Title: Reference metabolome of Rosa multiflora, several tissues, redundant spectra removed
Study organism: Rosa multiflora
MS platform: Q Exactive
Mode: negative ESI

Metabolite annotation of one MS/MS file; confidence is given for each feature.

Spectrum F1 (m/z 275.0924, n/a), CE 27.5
158.0371:3 159.0449:5[C10H7O2-] 172.0529:12[C11H8O2-•] 173.0605:8[C11H9O2-] 187.0413:5[C11H7O3- (C4H8O2 lost)] 187.0763:100[C12H11O2- (C3H4O3 lost)] 188.0800:4 201.0556:11[C12H9O3- (C3H6O2 lost)] 202.0635:18[C12H10O3-•] 213.0917:4 231.1024:20[C14H15O3- (CO2 lost)] 275.0935:5[precursor]
Assignment: Ion formula C15H15O5-; adduct and structure open. Estimated probability 1.00.

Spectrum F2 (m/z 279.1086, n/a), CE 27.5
59.0138:42[C2H3O2-] 71.0138:20[C3H3O2-] 71.0502:11[C4H7O-] 73.0294:2 83.0138:2 85.0298:4[C4H5O2-] 89.0245:18[C3H5O3-] 99.0451:3 101.0245:15[C4H5O3-] 101.0608:2 113.0245:7[C5H5O3-] 117.0558:75[C5H9O3-] 119.0349:8[C4H7O4-] 279.1084:100[precursor]
Assignment: C11H19O8-; most likely C11H20O8 as [M-H]-. No structure assigned. Likely class: Fatty Acyls. Estimated probability 0.99.

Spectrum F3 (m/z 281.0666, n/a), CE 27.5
73.0295:4[C3H5O2-] 75.0087:4[C2H3O3-] 87.0087:7[C3H3O3-] 93.0344:2 117.0194:13[C4H5O4-] 119.0503:61[C8H7O-] 135.0299:18[C4H7O5-] 135.0457:2 163.0401:100[C9H7O3-] 179.0351:2
Assignment: C13H13O7-; most likely C13H14O7 as [M-H]-. No structure assigned. Likely class: Cinnamic acids and derivatives. Estimated probability 0.99.
Chance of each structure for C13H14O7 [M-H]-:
O=C(C=Cc1ccc(O)cc1)OC(C(=O)O)C(O)CO (in silico) 0.06
O=C(C=Cc1ccc(O)cc1)OC(CO)C(O)C(=O)O (in silico) 0.05
O=C(C=Cc1ccc(O)cc1)OCC(O)C(O)C(=O)O (in silico) 0.04
something else 0.85

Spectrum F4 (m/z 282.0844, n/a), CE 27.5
107.0363:5[C4H3N4-] 108.0204:10[C4H2N3O-] 126.0310:4[C4H4N3O2-] 133.0156:31 150.0421:100[C5H4N5O- from *n1cnc2c(=O)nc(N)[nH]c21] 282.0843:30[precursor]
Assignment: Putatively Guanosine (C10H13N5O5, [M-H]-): C(O)C1OC(n2cnc3c(=O)nc(N)[nH]c32)C(O)C1O. Compound class: Nucleosides, nucleotides, and analogues > Purine nucleosides.

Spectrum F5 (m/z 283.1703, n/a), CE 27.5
107.0503:100[C7H7O-] 108.0535:2 163.1128:100[C11H15O-] 164.1163:3 283.1703:92[precursor]
Assignment: C19H23O2-; most likely C19H24O2 as [M-H]-. No structure assigned. Likely class: Benzene and substituted derivatives. Estimated probability 0.99.
Chance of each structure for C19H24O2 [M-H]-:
Cc1ccc(O)c(Cc2cc(C)cc(C(C)(C)C)c2O)c1 0.47
something else 0.53

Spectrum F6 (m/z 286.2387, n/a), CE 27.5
59.0138:1[C2H3O2-] 70.0297:1[C3H4NO-] 74.0609:2[C3H8NO-] 118.0509:1[C4H8NO3-] 240.2330:3[C15H30NO- (CH2O2 lost)] 242.2124:2[C14H28NO2- (C2H4O lost)] 268.2272:1 286.2385:100[precursor]
Assignment: Ion formula C16H32NO3-; adduct and structure open. Likely class: Carboxylic acids and derivatives. Estimated probability 1.00.

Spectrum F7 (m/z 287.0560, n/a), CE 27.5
83.0139:19[C4H3O2-] 109.0295:37[C6H5O2-] 121.0296:26[C7H5O2-] 124.0165:16[C6H4O3-•] 125.0244:72[C6H5O3-] 137.0244:75[C7H5O3-] 149.0245:32[C8H5O3-] 150.0322:17[C8H6O3-•] 159.0450:31[C10H7O2-] 161.0245:18[C9H5O3-] 165.0191:29[C8H5O4-] 173.0606:27[C11H9O2-] 175.0400:54[C10H7O3-] 189.0555:15[C11H9O3- (C4H2O3 lost)] 201.0555:57[C12H9O3- (C3H2O3 lost)] 203.0352:17[C11H7O4- (C4H4O2 lost)] 215.0716:17[C13H11O3- (C2O3 lost)] 217.0503:17[C12H9O4- (C3H2O2 lost)] 219.0659:21 243.0661:25[C14H11O4- (CO2 lost)] 259.0608:71[C14H11O5- (CO lost)] 287.0561:100[precursor]
Assignment: Ion formula C15H11O6-; adduct and structure open. Estimated probability 1.00.

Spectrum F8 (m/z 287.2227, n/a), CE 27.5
99.0815:2[C6H11O-] 129.0922:1[C7H13O2-] 141.1286:2[C9H17O-] 155.1435:1[C10H19O-] 241.2177:1[C15H29O2- (CH2O2 lost)] 269.2119:3[C16H29O3- (H2O lost)] 285.2074:2 287.2227:100[precursor]
Assignment: Ion formula C16H31O4-; adduct and structure open. Likely class: Fatty Acyls. Estimated probability 1.00.

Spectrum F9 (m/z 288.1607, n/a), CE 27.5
59.0135:1 81.0343:1 108.0455:3[C6H6NO-] 109.0292:4[C6H5O2-] 134.0248:41[C7H4NO2-] 135.0329:7[C7H5NO2-•] 136.0404:34[C7H6NO2-] 137.0243:2[C7H5O3-] 137.0438:1 149.0482:1 176.0356:5[C9H6NO3-] 288.1605:100[precursor]
Assignment: C17H22NO3-; most likely C17H23NO3 as [M-H]-. No structure assigned. Estimated probability 0.97.

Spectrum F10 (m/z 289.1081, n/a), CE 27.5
109.0294:3[C6H5O2-] 147.0454:10[C9H7O2-] 172.0529:6 173.0607:7[C11H9O2-] 187.0402:2 187.0765:13[C12H11O2-] 191.0348:2 200.0483:2 201.0919:16[C13H13O2- (C3H4O3 lost)] 206.0585:9[C11H10O4-•] 213.0917:7[C14H13O2- (C2H4O3 lost)] 217.0505:3[C12H9O4- (C4H8O lost)] 229.0868:10[C14H13O3- (C2H4O2 lost)] 230.0939:3 231.0666:5[C13H11O4- (C3H6O lost)] 232.0741:11[C13H12O4-•] 238.0485:4 245.0821:5[C14H13O4- (C2H4O lost)] 245.1174:2 261.1129:71[C15H17O4- (CO lost)] 262.1165:4 289.1080:100[precursor]
Assignment: Ion formula C16H17O5-; adduct and structure open. Estimated probability 0.98.

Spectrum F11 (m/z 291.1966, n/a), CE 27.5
80.0268:1 119.0502:1[C8H7O-] 121.0295:1 148.0888:1 150.1051:1 163.1127:1[C11H15O-] 165.1284:22[C11H17O-] 166.1312:1 175.0400:2 177.1284:1[C12H17O-] 191.0350:2 191.1441:1[C13H19O-] 202.9983:1 203.0349:1 219.0298:1 246.9870:1 247.0244:15 247.2063:12[C17H27O- (CO2 lost)] 248.0281:1 248.2107:1 273.1858:6[C18H25O2- (H2O lost)] 291.1964:100[precursor]
Assignment: C18H27O3-; most likely C18H28O3 as [M-H]-. No structure assigned. Likely class: Fatty Acyls. Estimated probability 0.94.
Chance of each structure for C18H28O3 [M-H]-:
8-[3-oxo-2-[(E)-pent-2-enyl]cyclopenten-1-yl]octanoic acid, CCC=CCC1=C(CCCCCCCC(=O)O)CCC1=O 0.28
10-OPDA, CCC=CCC1C=CC(=O)C1CCCCCCCC(=O)O 0.12
CCCCC=CC1CCC(=O)C1CC=CCCCC(=O)O 0.04
something else 0.56

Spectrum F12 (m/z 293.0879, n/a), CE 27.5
57.0346:6[C3H5O-] 59.0138:90[C2H3O2-] 69.0346:9[C4H5O-] 71.0138:99[C3H3O2-] 73.0295:37[C3H5O2-] 81.0346:8[C5H5O-] 85.0295:25[C4H5O2-] 89.0245:100[C3H5O3-] 95.0141:11[C5H3O2-] 97.0295:19[C5H5O2-] 99.0089:40[C4H3O3-] 101.0245:39[C4H5O3-] 113.0244:7[C5H5O3-] 115.0402:13[C5H7O3-] 125.0245:41[C6H5O3-] 131.0348:10[C5H7O4-] 134.0375:12[C8H6O2-•] 149.0459:8[C5H9O5-] 161.0457:6[C6H9O5-] 191.0564:11[C7H11O6-] 233.0667:18[C9H13O7- (C2H4O2 lost)] 293.0895:9[precursor]
Assignment: Ion formula C11H17O9-; adduct and structure open. Likely class: Organooxygen compounds. Estimated probability 0.94.

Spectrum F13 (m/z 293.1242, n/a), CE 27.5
58.0059:2 59.0138:45[C2H3O2-] 71.0138:22[C3H3O2-] 72.9930:2 73.0295:2 83.0138:1 85.0295:8[C4H5O2-] 85.0658:17[C5H9O-] 89.0244:24[C3H5O3-] 101.0244:16[C4H5O3-] 113.0246:7[C5H5O3-] 113.0609:4[C6H9O2-] 115.0765:2 119.0350:9[C4H7O4-] 127.0766:1 131.0714:70[C6H11O3-] 173.0813:2 249.0302:4 293.1241:100[precursor]
Assignment: Ion formula C12H21O8-; adduct and structure open. Estimated probability 1.00.

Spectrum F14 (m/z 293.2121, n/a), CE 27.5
57.0345:5[C3H5O-] 59.0138:3[C2H3O2-] 71.0137:1 85.0294:1 95.0142:1 96.9599:1 97.0659:1 109.0659:1[C7H9O-] 113.0972:22[C7H13O-] 121.1021:3 139.1129:2[C9H15O-] 167.1075:3[C10H15O2-] 171.1027:7 179.1071:2 193.1588:2 195.1389:4[C12H19O2- (C6H10O lost)] 220.1464:1 221.1541:4 236.1052:3 249.2220:2[C17H29O- (CO2 lost)] 275.2016:9[C18H27O2- (H2O lost)] 293.2121:100[precursor]
Assignment: C18H30O3, [M-H]-: FA 18:3;O or an isomer (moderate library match). Belongs to fatty acid.

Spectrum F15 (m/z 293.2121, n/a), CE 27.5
57.0343:1[C3H5O-] 68.9980:1[C3HO2-] 69.9933:2 71.0137:1[C3H3O2-] 96.9599:1 97.0660:1[C6H9O-] 123.0816:1[C8H11O-] 125.0974:5[C8H13O-] 141.1283:1[C9H17O-] 149.0970:2[C10H13O-] 185.1180:10[C10H17O3-] 192.1145:1 193.1596:1[C13H21O-] 197.1183:2[C11H17O3- (C7H12 lost)] 220.1465:1[C14H20O2-•] 221.1541:2 236.1055:2 249.2213:1 275.2014:1[C18H27O2- (H2O lost)] 293.2121:100[precursor]
Assignment: Ion formula C18H29O3-; adduct and structure open. Likely class: Fatty Acyls. Estimated probability 1.00.

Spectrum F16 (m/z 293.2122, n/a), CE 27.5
59.0136:3[C2H3O2-] 69.9938:8 71.0138:3 121.1024:58[C9H13-] 122.1055:3 125.0972:2 171.1028:94[C9H15O3-] 177.1631:2 185.1180:7[C10H17O3-] 221.1545:3 231.2111:5 275.2014:100[C18H27O2- (H2O lost)] 276.2041:9 293.2122:74[precursor]
Assignment: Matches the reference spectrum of FA 18:3;O: C18H30O3, ion [M-H]-. Compound class: fatty acid.

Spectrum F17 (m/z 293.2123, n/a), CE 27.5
59.0138:1[C2H3O2-] 111.0807:1 133.0685:1 179.1438:1[C12H19O-] 195.1389:14[C12H19O2- (C6H10O lost)] 196.1465:1 205.1227:1 221.1545:1 223.1340:12[C13H19O3- (C5H10 lost)] 228.1361:1 256.1308:5 265.2172:1 275.2018:10[C18H27O2- (H2O lost)] 293.2123:100[precursor]
Assignment: Lipid FA 18:3;O (C18H30O3, [M-H]-), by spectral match. Compound class: fatty acid.

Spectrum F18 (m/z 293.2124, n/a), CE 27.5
57.0345:8[C3H5O-] 59.0138:6[C2H3O2-] 71.0138:6[C3H3O2-] 85.0294:2[C4H5O2-] 87.0087:1[C3H3O3-] 89.0241:2[C3H5O3-] 95.0135:1[C5H3O2-] 113.0973:21[C7H13O-] 139.1130:2[C9H15O-] 161.0455:2 167.1080:3[C10H15O2-] 179.1078:2[C11H15O2-] 192.1152:2 195.1390:4[C12H19O2- (C6H10O lost)] 205.1231:2[C13H17O2- (C5H12O lost)] 220.1468:12[C14H20O2-•] 221.1546:24[C14H21O2- (C4H8O lost)] 222.1581:1 236.1053:16 249.2228:3[C17H29O- (CO2 lost)] 264.9632:1 293.2120:100[precursor]
Assignment: Ion formula C18H29O3-; adduct and structure open. Likely class: Fatty Acyls. Estimated probability 1.00.

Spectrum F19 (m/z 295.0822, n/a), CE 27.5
59.0138:30[C2H3O2-] 71.0138:8[C3H3O2-] 132.0217:21 133.0296:27[C8H5O2-] 133.0506:30[C5H9O4-] 134.0374:56[C8H6O2-•] 135.0453:10[C8H7O2-] 147.0452:18[C9H7O2-] 148.0531:9 149.0607:23[C9H9O2-] 160.0165:100 161.0244:24[C9H5O3-] 175.0399:95[C10H7O3-] 176.0476:39[C10H8O3-•] 177.0194:10[C9H5O4-] 178.0269:9 191.0713:59[C11H11O3-] 193.0505:54[C10H9O4-] 207.0659:7[C11H11O4- (C3H4O3 lost)] 220.0378:9 235.0610:82[C12H11O5- (C2H4O2 lost)] 295.0819:33[precursor]
Assignment: Ion formula C14H15O7-; adduct and structure open. Likely class: Cinnamic acids and derivatives. Estimated probability 1.00.

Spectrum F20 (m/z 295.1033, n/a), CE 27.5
58.0059:2 59.0138:60[C2H3O2-] 71.0138:30[C3H3O2-] 72.9931:2[C2HO3-] 73.0295:2[C3H5O2-] 75.0087:14 83.0138:2[C4H3O2-] 85.0295:7[C4H5O2-] 87.0087:2[C3H3O3-] 89.0245:34[C3H5O3-] 95.0139:2[C5H3O2-] 101.0245:17[C4H5O3-] 113.0245:11[C5H5O3-] 115.0042:2 115.0402:7[C5H7O3-] 119.0350:16[C4H7O4-] 133.0507:10[C5H9O4-] 179.0561:2[C6H11O6-] 195.0506:2 237.0617:9 251.0776:2 295.1034:100[precursor]
Assignment: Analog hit: Trehalose | OCC1OC(OC2OC(CO)C(O)C(O)C2O)C(O)C(O)C1O | [M-H]- | delta -46.0055 | -CH2O2. Formula C11H20O9, [M-H]-.

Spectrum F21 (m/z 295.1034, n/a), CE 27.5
57.0345:2 58.0059:3 59.0138:86[C2H3O2-] 71.0138:45[C3H3O2-] 72.9930:3 73.0294:3 83.0138:3 85.0295:12[C4H5O2-] 87.0087:2 89.0244:51[C3H5O3-] 95.0138:4[C5H3O2-] 101.0244:32[C4H5O3-] 113.0245:17[C5H5O3-] 115.0403:2 117.0556:2 119.0351:22[C4H7O4-] 133.0506:3 143.0347:2 161.0457:4[C6H9O5-] 177.0403:2 179.0558:3 295.1035:100[precursor]
Assignment: C11H19O9-; most likely C11H20O9 as [M-H]-. No structure assigned. Estimated probability 0.99.

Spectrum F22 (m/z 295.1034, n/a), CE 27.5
57.0343:2[C3H5O-] 58.0060:2 59.0138:47[C2H3O2-] 71.0138:26[C3H3O2-] 72.9931:3[C2HO3-] 73.0294:3[C3H5O2-] 75.0087:17 83.0139:2[C4H3O2-] 85.0295:9[C4H5O2-] 87.0451:4 89.0245:30[C3H5O3-] 95.0139:2[C5H3O2-] 101.0244:18[C4H5O3-] 113.0245:10[C5H5O3-] 115.0401:11[C5H7O3-] 119.0350:12[C4H7O4-] 133.0507:25[C5H9O4-] 161.0454:2[C6H9O5-] 179.0558:2[C6H11O6-] 195.0510:2 237.0615:9 295.1033:100[precursor]
Assignment: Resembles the [M-H]- spectrum of Trehalose (OCC1OC(OC2OC(CO)C(O)C(O)C2O)C(O)C(O)C1O, m/z 341.1089); the precursor differs by -CH2O2. That gives C11H20O9 ([M-H]-). The link is tentative.

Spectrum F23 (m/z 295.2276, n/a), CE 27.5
59.0137:3[C2H3O2-] 70.9889:1 125.0971:1[C8H13O-] 151.1133:1[C10H15O-] 171.1026:36[C9H15O3-] 172.1055:1 183.1023:3 277.2172:46[C18H29O2- (H2O lost)] 278.2202:3 295.2277:100[precursor]
Assignment: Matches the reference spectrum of FA 18:2;O: C18H32O3, ion [M-H]-. Compound class: fatty acid.

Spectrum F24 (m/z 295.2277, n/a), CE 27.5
57.0343:1[C3H5O-] 59.0138:4[C2H3O2-] 71.0137:1 83.0502:1 99.0814:1 113.0972:2[C7H13O-] 135.0085:1 171.1028:1[C9H15O3-] 177.1284:1 179.1434:1 181.1232:1 195.1388:19[C12H19O2-] 207.0289:1 277.1853:1 277.2169:17[C18H29O2- (H2O lost)] 278.2198:1 295.2276:100[precursor]
Assignment: Ion formula C18H31O3-; adduct and structure open. Likely class: Fatty Acyls. Estimated probability 1.00.

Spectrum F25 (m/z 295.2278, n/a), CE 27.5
57.0345:2 59.0138:8[C2H3O2-] 71.0137:3 83.0500:1 89.0243:2 91.0188:3 93.0343:1 101.0243:2 125.0970:1 133.0509:1 135.0091:4 155.1434:2 161.0448:1 163.0034:2 171.1026:33[C9H15O3-] 172.1056:1 183.1021:2 195.1387:3 206.9934:1 277.2169:42[C18H29O2- (H2O lost)] 278.2200:3 295.2277:100[precursor]
Assignment: [M-H]- of C18H32O3. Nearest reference: FA 18:2;O; the fit is partial. Class: fatty acid.
